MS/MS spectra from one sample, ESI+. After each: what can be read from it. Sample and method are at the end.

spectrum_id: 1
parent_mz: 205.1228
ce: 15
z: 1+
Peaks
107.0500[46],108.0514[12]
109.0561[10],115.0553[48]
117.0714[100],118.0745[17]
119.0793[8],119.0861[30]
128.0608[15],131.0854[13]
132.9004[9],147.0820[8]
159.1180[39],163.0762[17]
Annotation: Tentative composition C13H17O2+. Estimated probability 0.87. RT = 245 s.
Peak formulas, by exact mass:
  163.0762 = C10H11O2+
  159.1180 = C12H15+
  131.0854 = C10H11+
  119.0861 = C9H11+
  117.0714 = C9H9+
  115.0553 = C9H7+
  107.0500 = C7H7O+

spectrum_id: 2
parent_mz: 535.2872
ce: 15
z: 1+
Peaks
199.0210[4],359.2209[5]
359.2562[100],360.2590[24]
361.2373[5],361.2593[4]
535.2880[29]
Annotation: C27H44NaO9+; most likely C27H44O9 as [M+Na]+. No structure assigned. Likely class: Steroids and steroid derivatives. Estimated probability 0.95. RT = 418 s.
Chance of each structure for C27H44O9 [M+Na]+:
  Pregnanetriol 3a-O-b-glucuronide, CC(O)C1(O)CCC2C3CCC4CC(OC5OC(C(=O)O)C(O)C(O)C5O)CCC4(C)C3CCC21C, p=9%
  CC(O)C1CCC2C3CC(O)C4CC(OC5OC(C(=O)O)C(O)C(O)C5O)CCC4(C)C3CCC12C, p=4%
  something else, p=87%
Peak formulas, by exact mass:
  535.2880 = C27H44NaO9+ (precursor)
  359.2562 = C21H36NaO3+

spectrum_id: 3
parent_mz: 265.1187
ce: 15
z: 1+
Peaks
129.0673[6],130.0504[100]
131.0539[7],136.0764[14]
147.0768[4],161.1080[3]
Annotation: [M+H]+ of C13H16N2O4: Phenylacetylglutamine, NC(=O)CCC(NC(=O)Cc1ccccc1)C(=O)O. Likely class: Carboxylic acids and derivatives. Estimated probability 0.94. RT = 142 s.
Chance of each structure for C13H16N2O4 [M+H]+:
  Phenylacetylglutamine, NC(=O)CCC(NC(=O)Cc1ccccc1)C(=O)O, p=94%
  something else, p=6%
Peak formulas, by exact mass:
  147.0768 = C5H11N2O3+ (*NC(CCC(N)=O)C(=O)O)
  136.0764 = C8H10NO+ (*NC(=O)Cc1ccccc1)
  130.0504 = C5H8NO3+ (*C(CCC(N)=O)C(=O)O)
  129.0673 = C5H9N2O2+

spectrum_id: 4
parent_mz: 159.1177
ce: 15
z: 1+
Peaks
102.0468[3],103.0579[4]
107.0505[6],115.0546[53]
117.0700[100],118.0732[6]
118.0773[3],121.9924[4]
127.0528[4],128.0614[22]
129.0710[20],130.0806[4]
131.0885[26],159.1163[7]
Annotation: Composition C12H15+; not identified further. Estimated probability 1.00. RT = 244 s.
Peak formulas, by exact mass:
  159.1163 = C12H15+ (precursor)
  129.0710 = C10H9+
  117.0700 = C9H9+
  115.0546 = C9H7+

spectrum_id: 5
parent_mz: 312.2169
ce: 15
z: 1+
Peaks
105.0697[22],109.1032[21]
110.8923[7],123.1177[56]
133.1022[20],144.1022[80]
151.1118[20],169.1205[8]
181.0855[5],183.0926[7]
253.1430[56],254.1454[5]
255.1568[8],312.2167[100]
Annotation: Composition C17H30NO4+; not identified further. Estimated probability 0.93. RT = 402 s.
Chance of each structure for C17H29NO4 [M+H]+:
  CC(C)=CCCC(C)=CC(=O)OC(CC(=O)[O-])C[N+](C)(C)C, p=22%
  something else, p=78%
Peak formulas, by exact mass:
  312.2167 = C17H30NO4+ (precursor)
  253.1430 = C14H21O4+
  181.0855 = C10H13O3+
  151.1118 = C10H15O+
  144.1022 = C7H14NO2+
  133.1022 = C10H13+
  123.1177 = C9H15+
  105.0697 = C8H9+

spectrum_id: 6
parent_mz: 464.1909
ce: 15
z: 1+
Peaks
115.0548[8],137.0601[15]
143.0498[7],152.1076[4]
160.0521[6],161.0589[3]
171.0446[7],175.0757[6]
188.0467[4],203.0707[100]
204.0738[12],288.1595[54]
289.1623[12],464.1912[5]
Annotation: C23H30NO9+; most likely C23H29NO9 as [M+H]+. No structure assigned. Likely class: Organooxygen compounds. Estimated probability 0.95. RT = 356 s.
Chance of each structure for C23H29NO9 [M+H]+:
  COc1cc(C=CC=CC(=O)N2CCCCC2)ccc1OC1OC(C(=O)O)C(O)C(O)C1O (in silico), p=21%
  COc1ccc(C=CC=CC(=O)N2CCCCC2)cc1OC1OC(C(=O)O)C(O)C(O)C1O (in silico), p=3%
  something else, p=76%
Peak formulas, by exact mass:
  464.1912 = C23H30NO9+ (precursor)
  288.1595 = C17H22NO3+
  203.0707 = C12H11O3+
  175.0757 = C11H11O2+
  171.0446 = C11H7O2+
  143.0498 = C10H7O+
  137.0601 = C8H9O2+
  115.0548 = C9H7+

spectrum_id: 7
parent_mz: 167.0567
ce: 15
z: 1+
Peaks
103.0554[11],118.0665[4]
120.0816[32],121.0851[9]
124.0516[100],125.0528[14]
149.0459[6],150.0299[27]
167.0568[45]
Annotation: C6H7N4O2+; most likely C6H6N4O2 as [M+H]+. No structure assigned. Likely class: Imidazopyrimidines. Estimated probability 1.00. RT = 98 s.
Chance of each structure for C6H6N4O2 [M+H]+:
  7-methylxanthine, Cn1cnc2nc(O)nc(O)c21, p=49%
  3-Methylxanthine, Cn1c(=O)[nH]c(=O)c2[nH]cnc21, p=7%
  9-Methylxanthine, Cn1cnc2c(=O)[nH]c(=O)[nH]c21, p=4%
  something else, p=40%
Peak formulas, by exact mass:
  167.0568 = C6H7N4O2+ (precursor)
  150.0299 = C6H4N3O2+
  149.0459 = C6H5N4O+
  124.0516 = C5H6N3O+

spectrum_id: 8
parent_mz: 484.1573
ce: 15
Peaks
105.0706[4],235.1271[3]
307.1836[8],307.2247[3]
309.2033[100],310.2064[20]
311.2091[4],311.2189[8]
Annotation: No annotation. RT = 416 s

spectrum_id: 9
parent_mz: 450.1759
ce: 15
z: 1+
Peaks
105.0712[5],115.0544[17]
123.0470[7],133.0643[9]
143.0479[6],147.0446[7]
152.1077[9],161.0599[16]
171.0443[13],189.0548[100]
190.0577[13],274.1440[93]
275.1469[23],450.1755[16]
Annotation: C22H28NO9+; most likely C22H27NO9 as [M+H]+. No structure assigned. Likely class: Organooxygen compounds. Estimated probability 0.97. RT = 312 s.
Chance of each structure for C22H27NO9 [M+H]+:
  O=C(O)C1OC(Oc2cc(C=CC=CC(=O)N3CCCCC3)ccc2O)C(O)C(O)C1O, p=17%
  O=C(O)C1OC(Oc2ccc(C=CC=CC(=O)N3CCCCC3)cc2O)C(O)C(O)C1O (in silico), p=6%
  something else, p=77%
Peak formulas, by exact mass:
  450.1755 = C22H28NO9+ (precursor)
  274.1440 = C16H20NO3+
  189.0548 = C11H9O3+
  171.0443 = C11H7O2+
  161.0599 = C10H9O2+
  152.1077 = C9H14NO+
  147.0446 = C9H7O2+
  143.0479 = C10H7O+
  133.0643 = C9H9O+
  115.0544 = C9H7+
  105.0712 = C8H9+

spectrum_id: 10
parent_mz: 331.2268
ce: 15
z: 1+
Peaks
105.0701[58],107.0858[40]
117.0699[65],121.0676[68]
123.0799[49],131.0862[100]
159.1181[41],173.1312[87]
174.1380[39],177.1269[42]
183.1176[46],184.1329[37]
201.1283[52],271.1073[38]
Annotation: Composition C21H31O3+; not identified further. Estimated probability 0.97. RT = 375 s.
Peak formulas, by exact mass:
  201.1283 = C14H17O+
  183.1176 = C14H15+
  177.1269 = C12H17O+
  173.1312 = C13H17+
  159.1181 = C12H15+
  131.0862 = C10H11+
  123.0799 = C8H11O+
  117.0699 = C9H9+
  107.0858 = C8H11+
  105.0701 = C8H9+

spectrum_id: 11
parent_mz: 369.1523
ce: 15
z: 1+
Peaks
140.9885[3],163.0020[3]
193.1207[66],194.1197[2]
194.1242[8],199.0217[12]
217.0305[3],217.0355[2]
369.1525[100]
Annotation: C16H26NaO8+; most likely C16H26O8 as [M+Na]+. No structure assigned. Estimated probability 0.92. RT = 267 s.
Peak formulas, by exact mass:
  369.1525 = C16H26NaO8+ (precursor)
  217.0305 = C6H10NaO7+
  199.0217 = C6H8NaO6+
  193.1207 = C10H18NaO2+

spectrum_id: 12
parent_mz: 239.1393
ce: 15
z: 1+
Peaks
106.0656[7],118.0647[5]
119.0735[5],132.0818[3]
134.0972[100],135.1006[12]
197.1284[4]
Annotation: C12H19N2O3+; most likely C12H18N2O3 as [M+H]+. No structure assigned. Likely class: Carboxylic acids and derivatives. Estimated probability 0.97. RT = 255 s.
Chance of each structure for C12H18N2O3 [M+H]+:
  CC(=O)NC(CCCCn1cccc1)C(=O)O (in silico), p=21%
  something else, p=79%
Peak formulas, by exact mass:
  197.1284 = C10H17N2O2+
  134.0972 = C9H12N+
  118.0647 = C8H8N+
  106.0656 = C7H8N+

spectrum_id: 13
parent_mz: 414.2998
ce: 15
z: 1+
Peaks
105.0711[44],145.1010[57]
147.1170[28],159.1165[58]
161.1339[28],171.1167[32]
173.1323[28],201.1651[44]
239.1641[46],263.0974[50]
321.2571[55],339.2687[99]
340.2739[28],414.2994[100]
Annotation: Composition C26H40NO3+; not identified further. Likely class: Steroids and steroid derivatives. Estimated probability 1.00. RT = 421 s.
Peak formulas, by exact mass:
  414.2994 = C26H40NO3+ (precursor)
  339.2687 = C24H35O+
  321.2571 = C24H33+
  239.1641 = C14H23O3+
  201.1651 = C15H21+
  173.1323 = C13H17+
  171.1167 = C13H15+
  161.1339 = C12H17+
  159.1165 = C12H15+
  147.1170 = C11H15+
  145.1010 = C11H13+
  105.0711 = C8H9+

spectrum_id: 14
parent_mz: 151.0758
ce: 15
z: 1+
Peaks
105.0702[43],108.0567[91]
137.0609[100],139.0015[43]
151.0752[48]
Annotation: Composition C9H11O2+; not identified further. Estimated probability 0.96. RT = 304 s.
Chance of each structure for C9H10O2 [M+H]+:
  CC1=CC(=O)C(C)=C(C)C1=O, p=33%
  3,5-di(ethylidene)cyclopentane-1,2-dione, CC=C1CC(=CC)C(=O)C1=O, p=6%
  6-ethylcyclohepta-3,5-diene-1,2-dione, CCC1=CC=CC(=O)C(=O)C1, p=5%
  something else, p=56%
Peak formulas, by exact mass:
  151.0752 = C9H11O2+ (precursor)
  137.0609 = C8H9O2+
  105.0702 = C8H9+

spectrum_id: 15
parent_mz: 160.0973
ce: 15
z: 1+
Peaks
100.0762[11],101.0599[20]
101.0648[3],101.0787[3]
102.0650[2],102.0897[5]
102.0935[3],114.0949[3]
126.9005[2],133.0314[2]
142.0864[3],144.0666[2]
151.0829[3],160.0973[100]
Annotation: Composition C7H14NO3+; not identified further. Estimated probability 0.95. RT = 48 s.
Peak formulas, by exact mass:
  160.0973 = C7H14NO3+ (precursor)
  144.0666 = C6H10NO3+
  142.0864 = C7H12NO2+
  101.0599 = C5H9O2+
  100.0762 = C5H10NO+

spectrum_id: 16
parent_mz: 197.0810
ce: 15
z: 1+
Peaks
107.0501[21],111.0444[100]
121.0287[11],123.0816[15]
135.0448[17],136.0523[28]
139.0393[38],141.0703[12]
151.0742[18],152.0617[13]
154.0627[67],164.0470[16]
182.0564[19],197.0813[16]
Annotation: Composition C10H13O4+; not identified further. Estimated probability 1.00. RT = 253 s.
Peak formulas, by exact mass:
  197.0813 = C10H13O4+ (precursor)
  151.0742 = C9H11O2+
  139.0393 = C7H7O3+
  135.0448 = C8H7O2+
  123.0816 = C8H11O+
  121.0287 = C7H5O2+
  111.0444 = C6H7O2+
  107.0501 = C7H7O+

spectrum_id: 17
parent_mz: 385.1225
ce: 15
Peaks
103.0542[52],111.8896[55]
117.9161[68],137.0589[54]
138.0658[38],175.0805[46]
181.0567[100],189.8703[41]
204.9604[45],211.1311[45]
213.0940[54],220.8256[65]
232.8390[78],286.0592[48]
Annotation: No annotation. RT = 290 s

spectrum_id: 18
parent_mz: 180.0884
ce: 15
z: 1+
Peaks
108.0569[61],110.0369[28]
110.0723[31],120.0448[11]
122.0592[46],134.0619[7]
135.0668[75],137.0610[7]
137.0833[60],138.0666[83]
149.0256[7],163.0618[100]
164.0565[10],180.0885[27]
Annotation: C7H10N5O+; most likely C7H9N5O as [M+H]+. No structure assigned. Likely class: Imidazopyrimidines. Estimated probability 0.91. RT = 107 s.
Chance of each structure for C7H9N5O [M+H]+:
  3,5-methylguanine, Cn1cnc2c(=O)nc(N)n(C)c21, p=9%
  2-amino-7,9-dimethyl-6-oxo-1H-purin-9-ium-1-ide, Cn1c[n+](C)c2nc(N)[n-]c(=O)c21, p=7%
  something else, p=84%
Peak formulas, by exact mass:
  180.0885 = C7H10N5O+ (precursor)
  164.0565 = C6H6N5O+
  163.0618 = C7H7N4O+
  138.0666 = C6H8N3O+
  137.0833 = C6H9N4+
  135.0668 = C6H7N4+
  110.0723 = C5H8N3+

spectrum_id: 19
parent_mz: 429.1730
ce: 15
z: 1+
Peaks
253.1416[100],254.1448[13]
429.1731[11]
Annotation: Composition C18H30NaO10+; not identified further. Estimated probability 0.98. RT = 272 s.
Peak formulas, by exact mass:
  429.1731 = C18H30NaO10+ (precursor)
  253.1416 = C12H22NaO4+

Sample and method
Mass spectrometer: Waters SYNAPT G2-S
